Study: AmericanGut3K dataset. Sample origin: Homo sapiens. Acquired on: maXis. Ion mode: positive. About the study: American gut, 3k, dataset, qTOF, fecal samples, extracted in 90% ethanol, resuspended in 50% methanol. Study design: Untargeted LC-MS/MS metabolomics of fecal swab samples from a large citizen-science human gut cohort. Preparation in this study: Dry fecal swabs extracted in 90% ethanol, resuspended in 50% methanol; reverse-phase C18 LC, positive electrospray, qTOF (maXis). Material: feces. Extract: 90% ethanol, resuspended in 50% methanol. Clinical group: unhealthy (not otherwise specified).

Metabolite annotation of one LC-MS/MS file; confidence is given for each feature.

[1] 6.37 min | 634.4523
strong (>30%): 634.452 [C33H64NO10+ precursor]
medium (5-30%): 89.060 [C4H9O2+] 121.065 [C8H9O+] 133.085 [C6H13O3+] 147.081 147.115 [C11H15+] 165.092 177.112 [C8H17O4+] 247.206 [C17H27O+] 248.215 291.231 [C19H31O2+] 292.232 553.296 579.313 617.422 [C33H61O10+ (NH3 lost)] 618.430 631.441 632.455
Assignment: Nonoxynol-9, CCCCCCCCCc1ccc(OCCOCCOCCOCCOCCOCCOCCOCCOCCO)cc1 or a close isomer (C33H60O10, [M+NH4]+). (p = 0.93).
Possible structures for C33H60O10 [M+NH4]+ (probability): Nonoxynol-9, CCCCCCCCCc1ccc(OCCOCCOCCOCCOCCOCCOCCOCCOCCO)cc1 42% | CCCCCCC(C)(C)c1ccc(OCCOCCOCCOCCOCCOCCOCCOCCOCCO)cc1 8% | CCC(C)CC(C)(CC)c1ccc(OCCOCCOCCOCCOCCOCCOCCOCCOCCO)cc1 4% | not listed 46%

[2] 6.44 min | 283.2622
strong (>30%): 83.085 [C6H11+] 85.101 [C6H13+ (C12H22O2 lost)] 95.085 [C7H11+ (C11H24O2 lost)] 139.110 149.132 [C11H17+ (C7H18O2 lost)] 153.126 [C10H17O+ (C8H18O lost)] 163.147 247.241 [C18H31+ (2 H2O lost)] 265.251 [C18H33O+ (H2O lost)]
medium (5-30%): 81.070 [C6H9+] 97.101 [C7H13+ (C11H22O2 lost)] 121.100 [C9H13+ (C9H22O2 lost)] 125.095 [C8H13O+ (C10H22O lost)] 135.116 [C10H15+ (C8H20O2 lost)] 167.142 [C11H19O+ (C7H16O lost)] 177.164 181.157 [C12H21O+ (C6H14O lost)] 266.257
Assignment: Composition C18H35O2+; not identified further. (p = 1.00)

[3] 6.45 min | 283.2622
strong (>30%): 83.085 [C6H11+] 85.101 [C6H13+ (C12H22O2 lost)] 121.101 [C9H13+ (C9H22O2 lost)] 135.116 [C10H15+ (C8H20O2 lost)] 149.131 [C11H17+ (C7H18O2 lost)] 167.142 [C11H19O+ (C7H16O lost)] 247.241 [C18H31+ (2 H2O lost)] 265.251 [C18H33O+ (H2O lost)]
medium (5-30%): 95.085 [C7H11+ (C11H24O2 lost)] 97.100 [C7H13+ (C11H22O2 lost)] 111.080 [C7H11O+ (C11H24O lost)] 125.095 [C8H13O+ (C10H22O lost)] 139.111 [C9H15O+ (C9H20O lost)] 153.127 [C10H17O+ (C8H18O lost)] 163.146 177.163 181.158 [C12H21O+ (C6H14O lost)] 195.172 [C13H23O+ (C5H12O lost)]
Assignment: Composition C18H35O2+; not identified further. (p = 1.00)

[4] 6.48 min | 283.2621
strong (>30%): 83.086 [C6H11+] 85.101 [C6H13+ (C12H22O2 lost)] 97.101 [C7H13+ (C11H22O2 lost)] 135.117 [C10H15+ (C8H20O2 lost)] 139.111 [C9H15O+ (C9H20O lost)] 149.131 [C11H17+ (C7H18O2 lost)] 153.127 [C10H17O+ (C8H18O lost)] 247.241 [C18H31+ (2 H2O lost)] 265.251 [C18H33O+ (H2O lost)]
medium (5-30%): 81.070 [C6H9+] 95.085 [C7H11+ (C11H24O2 lost)] 121.101 [C9H13+ (C9H22O2 lost)] 125.095 [C8H13O+ (C10H22O lost)] 167.144 181.157 [C12H21O+ (C6H14O lost)] 191.178 248.245 266.254
Assignment: Composition C18H35O2+; not identified further. (p = 1.00)

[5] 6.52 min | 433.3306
strong (>30%): 161.131 [C12H17+] 289.215 [C19H29O2+ (C8H16O2 lost)] 433.330 [C27H45O4+ precursor]
medium (5-30%): 115.074 [C6H11O2+] 147.115 [C11H15+] 253.193 271.203 [C19H27O+ (C8H18O3 lost)] 290.217
weak (<5%): 97.065 [C6H9O+] 125.095 157.100 159.115 162.134 179.105 254.198
Assignment: Composition C27H45O4+; not identified further. Likely class: Prenol lipids. (p = 1.00)

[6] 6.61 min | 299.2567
strong (>30%): 299.258 [C18H35O3+ precursor]
medium (5-30%): 81.070 [C6H9+] 83.085 [C6H11+] 95.085 [C7H11+] 97.101 [C7H13+] 109.100 [C8H13+ (C10H22O3 lost)] 111.116 [C8H15+ (C10H20O3 lost)] 123.115 [C9H15+ (C9H20O3 lost)] 141.127 [C9H17O+ (C9H18O2 lost)] 235.240 [C17H31+ (CH2O2 + H2O lost)] 240.228 245.226 [C18H29+ (3 H2O lost)] 253.252 [C17H33O+ (CH2O2 lost)] 254.253 263.234 [C18H31O+ (2 H2O lost)] 264.236 281.244 [C18H33O2+ (H2O lost)] 282.251
Assignment: Ion C18H35O3+, likely [M+H]+ of C18H34O3; structure open. (p = 0.86).
Possible structures for C18H34O3 [M+H]+ (probability): 10-Oxooctadecanoic acid, CCCCCCCCC(=O)CCCCCCCCC(=O)O 26% | FA 18:1+1O, CCCCCCCCC1OC1CCCCCCCC(=O)O 5% | not listed 69%

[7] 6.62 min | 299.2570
strong (>30%): 141.127 [C9H17O+ (C9H18O2 lost)] 299.257 [C18H35O3+ precursor]
medium (5-30%): 81.069 [C6H9+] 83.087 95.084 [C7H11+] 97.101 [C7H13+] 109.101 [C8H13+ (C10H22O3 lost)] 111.116 [C8H15+ (C10H20O3 lost)] 123.116 [C9H15+ (C9H20O3 lost)] 151.111 [C10H15O+ (C8H20O2 lost)] 245.225 [C18H29+ (3 H2O lost)] 253.251 263.235 [C18H31O+ (2 H2O lost)] 281.246 [C18H33O2+ (H2O lost)]
weak (<5%): 133.101 [C10H13+ (C8H22O3 lost)] 235.241 240.233 254.255
Assignment: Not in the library, but it fragments like FA 18:2 offset by +18.0106 = +H2O. That gives C18H35O3+. Treat the relationship as a lead only.

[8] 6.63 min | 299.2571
strong (>30%): 299.257 [C18H35O3+ precursor]
medium (5-30%): 81.070 [C6H9+] 83.085 [C6H11+] 95.085 [C7H11+] 97.101 [C7H13+] 109.101 [C8H13+ (C10H22O3 lost)] 111.117 [C8H15+ (C10H20O3 lost)] 123.116 [C9H15+ (C9H20O3 lost)] 125.131 [C9H17+ (C9H18O3 lost)] 141.126 [C9H17O+ (C9H18O2 lost)] 245.225 [C18H29+ (3 H2O lost)] 253.251 [C17H33O+ (CH2O2 lost)] 263.235 [C18H31O+ (2 H2O lost)] 281.247 [C18H33O2+ (H2O lost)]
weak (<5%): 107.085 [C8H11+ (C10H24O3 lost)] 133.100 [C10H13+ (C8H22O3 lost)] 165.163 [C12H21+ (C6H14O3 lost)] 264.238
Assignment: Composition C18H35O3+; not identified further. Likely class: Fatty Acyls. (p = 1.00)
